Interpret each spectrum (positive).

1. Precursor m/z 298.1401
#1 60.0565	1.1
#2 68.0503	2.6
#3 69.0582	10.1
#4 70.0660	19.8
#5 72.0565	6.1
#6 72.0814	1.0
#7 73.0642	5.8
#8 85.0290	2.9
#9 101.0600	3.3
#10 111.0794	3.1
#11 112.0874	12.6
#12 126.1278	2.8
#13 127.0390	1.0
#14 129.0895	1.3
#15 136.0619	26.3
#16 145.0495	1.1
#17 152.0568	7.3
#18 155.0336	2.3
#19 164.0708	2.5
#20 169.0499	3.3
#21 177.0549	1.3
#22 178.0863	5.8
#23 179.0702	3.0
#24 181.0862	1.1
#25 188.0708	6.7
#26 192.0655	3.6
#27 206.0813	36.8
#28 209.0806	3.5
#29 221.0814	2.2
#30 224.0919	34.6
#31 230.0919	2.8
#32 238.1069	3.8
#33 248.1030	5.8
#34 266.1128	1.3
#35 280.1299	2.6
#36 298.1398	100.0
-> The ion is C13H20N3O5+. (p = 0.98). Energy setting: 27.5.
Peaks:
  68.0503 = C4H6N+
  70.0660 = C4H8N+
  73.0642 = C4H9O+
  85.0290 = C4H5O2+
  101.0600 = C5H9O2+
  112.0874 = C5H10N3+
  126.1278 = C8H16N+
  155.0336 = C7H7O4+
  164.0708 = C9H10NO2+
  169.0499 = C8H9O4+
  178.0863 = C10H12NO2+
  179.0702 = C10H11O3+
  188.0708 = C11H10NO2+
  192.0655 = C10H10NO3+
  206.0813 = C11H12NO3+
  209.0806 = C11H13O4+
  221.0814 = C12H13O4+
  224.0919 = C11H14NO4+
  230.0919 = C12H12N3O2+
  238.1069 = C12H16NO4+
  248.1030 = C12H14N3O3+
  280.1299 = C13H18N3O4+
  298.1398 = precursor

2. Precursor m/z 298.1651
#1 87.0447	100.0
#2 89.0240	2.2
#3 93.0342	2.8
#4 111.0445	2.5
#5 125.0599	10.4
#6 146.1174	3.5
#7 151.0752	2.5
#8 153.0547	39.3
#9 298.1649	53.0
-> The ion is C15H24NO5+. (p = 0.98). Energy setting: 27.5.
Peaks:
  87.0447 = C4H7O2+
  125.0599 = C7H9O2+
  153.0547 = C8H9O3+
  298.1649 = precursor

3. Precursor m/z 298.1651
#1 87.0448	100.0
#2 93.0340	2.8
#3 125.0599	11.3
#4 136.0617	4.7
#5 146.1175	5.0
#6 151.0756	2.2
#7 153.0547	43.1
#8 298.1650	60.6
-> The ion is C15H24NO5+. (p = 0.98). Energy setting: 27.5.
Peaks:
  87.0448 = C4H7O2+
  125.0599 = C7H9O2+
  136.0617 = C4H10NO4+
  146.1175 = C7H16NO2+
  153.0547 = C8H9O3+
  298.1650 = precursor

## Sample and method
Study organism: Selaginella moellendorffii
Mass spectrometer: Q Exactive
Data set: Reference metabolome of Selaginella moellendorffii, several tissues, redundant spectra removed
